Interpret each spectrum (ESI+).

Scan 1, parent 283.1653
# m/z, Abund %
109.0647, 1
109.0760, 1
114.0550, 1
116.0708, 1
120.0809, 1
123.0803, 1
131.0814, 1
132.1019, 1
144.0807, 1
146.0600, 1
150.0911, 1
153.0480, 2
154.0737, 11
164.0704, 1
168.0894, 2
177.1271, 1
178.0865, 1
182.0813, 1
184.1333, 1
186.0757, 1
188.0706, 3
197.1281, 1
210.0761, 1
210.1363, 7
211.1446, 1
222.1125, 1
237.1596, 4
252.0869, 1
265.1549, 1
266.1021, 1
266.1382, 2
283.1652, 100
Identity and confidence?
C14H23N2O4+; most likely C14H22N2O4 as [M+H]+. No structure assigned. Confidence 0.83. Retention time: 127 s.
Assigned peaks: 283.1652: C14H23N2O4+ precursor | 266.1382: C14H20NO4+ loss of NH3 | 265.1549: C14H21N2O3+ loss of H2O | 237.1596: C13H21N2O2+ loss of CH2O2 | 222.1125: C12H16NO3+ loss of C2H7NO | 211.1446: C11H19N2O2+ loss of C3H4O2 | 210.1363: C11H18N2O2+• | 210.0761: C10H12NO4+ loss of C4H11N | 197.1281: C10H17N2O2+ loss of C4H6O2 | 188.0706: C11H10NO2+ loss of C3H13NO2 | 186.0757: C8H12NO4+ loss of C6H11N | 184.1333: C10H18NO2+ loss of C4H5NO2 | 182.0813: C9H12NO3+ | 178.0865: C10H12NO2+ | 177.1271: C12H17O+ | 168.0894: C8H12N2O2+• | 164.0704: C9H10NO2+ | 154.0737: C7H10N2O2+• | 150.0911: C9H12NO+ | 146.0600: C9H8NO+ | 144.0807: C10H10N+ | 132.1019: C6H14NO2+ | 131.0814: C5H11N2O2+ | 123.0803: C8H11O+ | 120.0809: C8H10N+ | 116.0708: C5H10NO2+ | 114.0550: C5H8NO2+ | 109.0760: C6H9N2+ | 109.0647: C7H9O+

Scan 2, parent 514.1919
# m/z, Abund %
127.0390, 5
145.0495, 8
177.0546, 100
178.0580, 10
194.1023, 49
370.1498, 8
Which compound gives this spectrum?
Ion formula C23H32NO12+; adduct and structure open. Class: Organooxygen compounds. Confidence 0.99. Retention time: 130 s.
Assigned peaks: 370.1498: C17H24NO8+ | 194.1023: C7H16NO5+ | 177.0546: C10H9O3+ | 145.0495: C6H9O4+ | 127.0390: C6H7O3+

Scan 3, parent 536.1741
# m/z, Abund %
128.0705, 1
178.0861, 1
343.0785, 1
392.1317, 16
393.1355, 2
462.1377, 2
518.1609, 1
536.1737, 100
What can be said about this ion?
C23H31NNaO12+; most likely C23H31NO12 as [M+Na]+. No structure assigned. Confidence 0.93. Retention time: 130 s.
Assigned peaks: 536.1737: C23H31NNaO12+ precursor | 392.1317: C17H23NNaO8+ | 178.0861: C10H12NO2+ | 128.0705: C6H10NO2+
Candidates for C23H31NO12 [M+Na]+, with the chance of each: Methoxyhygromycin A, COC1C(O)C(O)C(NC(=O)C(C)=Cc2ccc(OC3OC(C(C)=O)C(O)C3O)c(O)c2)C(O)C1O, p=0.43 | CC(=O)C1OC(Oc2ccc(CC(C)C(=O)NC3C(O)C(O)C4OCOC4C3O)cc2O)C(O)C1O (in silico), p=0.04 | other, p=0.53

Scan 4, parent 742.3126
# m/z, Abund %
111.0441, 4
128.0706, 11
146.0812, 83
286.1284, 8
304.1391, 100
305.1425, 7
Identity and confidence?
The ion is best explained as C31H52NO19+. Retention time: 131 s.
Assigned peaks: 304.1391: C13H22NO7+ | 286.1284: C13H20NO6+ | 111.0441: C6H7O2+

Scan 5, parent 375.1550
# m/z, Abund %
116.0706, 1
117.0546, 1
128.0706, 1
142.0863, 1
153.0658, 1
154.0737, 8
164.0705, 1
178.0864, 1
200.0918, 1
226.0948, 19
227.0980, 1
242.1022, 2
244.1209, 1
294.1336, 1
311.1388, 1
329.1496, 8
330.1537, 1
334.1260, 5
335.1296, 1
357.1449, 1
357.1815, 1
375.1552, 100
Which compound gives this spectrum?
Tentative composition C19H23N2O6+. Confidence 0.51. Retention time: 131 s.
Assigned peaks: 375.1552: C19H23N2O6+ precursor | 329.1496: C18H21N2O4+ loss of CH2O2 | 242.1022: C11H16NO5+ | 226.0948: C10H14N2O4+• | 200.0918: C9H14NO4+ | 154.0737: C7H10N2O2+• | 153.0658: C7H9N2O2+ | 142.0863: C7H12NO2+ | 117.0546: C5H9O3+

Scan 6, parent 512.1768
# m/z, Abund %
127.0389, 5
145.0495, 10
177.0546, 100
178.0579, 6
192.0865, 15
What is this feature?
Ion formula C23H30NO12+; adduct and structure open. Confidence 0.91. Retention time: 133 s.
Assigned peaks: 192.0865: C7H14NO5+ | 177.0546: C10H9O3+ | 145.0495: C6H9O4+ | 127.0389: C6H7O3+

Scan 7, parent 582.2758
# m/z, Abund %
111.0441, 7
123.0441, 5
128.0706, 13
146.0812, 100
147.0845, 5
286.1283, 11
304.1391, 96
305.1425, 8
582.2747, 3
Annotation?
Precursor ion composition C25H44NO14+; no structure assigned. Retention time: 134 s.
Assigned peaks: 582.2747: C25H44NO14+ precursor | 304.1391: C13H22NO7+ | 286.1283: C13H20NO6+ | 123.0441: C7H7O2+ | 111.0441: C6H7O2+

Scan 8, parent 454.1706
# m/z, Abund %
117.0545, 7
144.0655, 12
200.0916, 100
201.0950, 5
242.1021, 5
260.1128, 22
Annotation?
Tentative composition C21H28NO10+. Confidence 0.78. Retention time: 142 s.
Assigned peaks: 260.1128: C11H18NO6+ | 242.1021: C11H16NO5+ | 200.0916: C9H14NO4+ | 144.0655: C6H10NO3+ | 117.0545: C5H9O3+

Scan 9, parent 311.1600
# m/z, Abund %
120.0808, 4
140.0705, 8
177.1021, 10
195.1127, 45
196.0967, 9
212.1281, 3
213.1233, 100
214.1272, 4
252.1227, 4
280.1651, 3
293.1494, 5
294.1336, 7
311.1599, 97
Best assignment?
Ion formula C15H23N2O5+; adduct and structure open. Confidence 0.99. Retention time: 143 s.
Assigned peaks: 311.1599: C15H23N2O5+ precursor | 294.1336: C15H20NO5+ loss of NH3 | 293.1494: C15H21N2O4+ loss of H2O | 213.1233: C10H17N2O3+ loss of C5H6O2 | 196.0967: C10H14NO3+ | 195.1127: C10H15N2O2+ | 177.1021: C10H13N2O+ | 140.0705: C7H10NO2+

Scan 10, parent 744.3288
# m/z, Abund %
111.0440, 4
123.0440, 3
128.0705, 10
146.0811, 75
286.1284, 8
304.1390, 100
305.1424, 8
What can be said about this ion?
Level 4: C31H54NO19+. Retention time: 144 s.
Assigned peaks: 304.1390: C13H22NO7+ | 286.1284: C13H20NO6+ | 111.0440: C6H7O2+

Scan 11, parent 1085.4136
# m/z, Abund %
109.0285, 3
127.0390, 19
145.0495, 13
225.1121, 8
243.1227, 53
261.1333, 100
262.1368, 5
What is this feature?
No confident match or formula. Retention time: 146 s.

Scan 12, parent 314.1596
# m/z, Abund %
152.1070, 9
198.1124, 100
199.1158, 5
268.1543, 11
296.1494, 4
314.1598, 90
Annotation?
C15H24NO6+; most likely C15H23NO6 as [M+H]+. No structure assigned. Confidence 0.92. Retention time: 148 s.
Assigned peaks: 314.1598: C15H24NO6+ precursor | 268.1543: C14H22NO4+ loss of CH2O2 | 198.1124: C10H16NO3+ | 152.1070: C9H14NO+

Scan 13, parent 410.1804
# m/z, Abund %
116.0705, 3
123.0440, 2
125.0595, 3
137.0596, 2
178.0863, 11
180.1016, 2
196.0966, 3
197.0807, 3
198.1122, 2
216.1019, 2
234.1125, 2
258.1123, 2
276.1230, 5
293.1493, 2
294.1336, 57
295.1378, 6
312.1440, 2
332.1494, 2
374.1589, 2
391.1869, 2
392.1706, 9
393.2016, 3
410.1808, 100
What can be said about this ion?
Tentative composition C20H28NO8+. Confidence 0.60. Retention time: 152 s.
Assigned peaks: 410.1808: C20H28NO8+ precursor | 392.1706: C20H26NO7+ loss of H2O | 294.1336: C15H20NO5+ | 276.1230: C15H18NO4+ | 197.0807: C10H13O4+ | 196.0966: C10H14NO3+ | 178.0863: C10H12NO2+ | 137.0596: C8H9O2+ | 125.0595: C7H9O2+ | 116.0705: C5H10NO2+

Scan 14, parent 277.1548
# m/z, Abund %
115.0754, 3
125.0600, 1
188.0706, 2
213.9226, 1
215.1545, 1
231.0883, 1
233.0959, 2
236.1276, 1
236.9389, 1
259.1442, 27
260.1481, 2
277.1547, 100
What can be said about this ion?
C15H21N2O3+; most likely C15H20N2O3 as [M+H]+. No structure assigned. Confidence 0.72. Retention time: 156 s.
Assigned peaks: 277.1547: C15H21N2O3+ precursor | 259.1442: C15H19N2O2+ loss of H2O | 236.1276: C13H18NO3+ loss of C2H3N | 215.1545: C14H19N2+ loss of CH2O3 | 188.0706: C11H10NO2+ loss of C4H11NO | 115.0754: C6H11O2+

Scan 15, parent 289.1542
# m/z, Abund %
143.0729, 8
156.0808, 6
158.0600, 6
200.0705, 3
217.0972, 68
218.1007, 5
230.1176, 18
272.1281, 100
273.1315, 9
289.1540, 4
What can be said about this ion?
C16H21N2O3+; most likely C16H20N2O3 as [M+H]+. No structure assigned. Class: Indoles and derivatives. Confidence 0.93. Retention time: 156 s.
Assigned peaks: 289.1540: C16H21N2O3+ precursor | 272.1281: C16H18NO3+ loss of NH3 | 230.1176: C14H16NO2+ loss of C2H5NO | 217.0972: C12H13N2O2+ loss of C4H8O | 158.0600: C10H8NO+ | 156.0808: C11H10N+

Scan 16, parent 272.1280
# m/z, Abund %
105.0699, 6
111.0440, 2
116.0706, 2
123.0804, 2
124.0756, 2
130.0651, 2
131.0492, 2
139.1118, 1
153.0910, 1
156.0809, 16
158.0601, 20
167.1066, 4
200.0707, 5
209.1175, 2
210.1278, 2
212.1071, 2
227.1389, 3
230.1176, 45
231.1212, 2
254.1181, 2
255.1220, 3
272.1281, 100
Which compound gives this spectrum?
Ion formula C16H18NO3+; adduct and structure open. Confidence 0.99. Retention time: 156 s.
Assigned peaks: 272.1281: C16H18NO3+ precursor | 254.1181: C16H16NO2+ loss of H2O | 230.1176: C14H16NO2+ loss of C2H2O | 200.0707: C12H10NO2+ loss of C4H8O | 167.1066: C10H15O2+ | 158.0601: C10H8NO+ | 156.0809: C11H10N+ | 131.0492: C9H7O+ | 124.0756: C7H10NO+ | 116.0706: C5H10NO2+ | 105.0699: C8H9+

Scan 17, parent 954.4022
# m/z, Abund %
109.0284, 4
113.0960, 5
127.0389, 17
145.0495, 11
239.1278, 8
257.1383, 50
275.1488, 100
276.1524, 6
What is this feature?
Unassigned. Retention time: 171 s.

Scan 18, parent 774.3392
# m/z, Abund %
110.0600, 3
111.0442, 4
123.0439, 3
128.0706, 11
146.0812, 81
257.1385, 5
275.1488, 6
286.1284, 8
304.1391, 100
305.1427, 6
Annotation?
No confident match or formula. Retention time: 172 s.

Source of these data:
Source: Streptomyces sp.
MS platform: Q Exactive
Time: 14 days
Material: culture extract
Extract: methanol
Method: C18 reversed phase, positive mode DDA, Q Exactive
Medium: ISP-2 agar
Title: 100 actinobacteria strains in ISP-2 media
Keywords: Streptomyces, Natural Products, Actinobacteria
Accession: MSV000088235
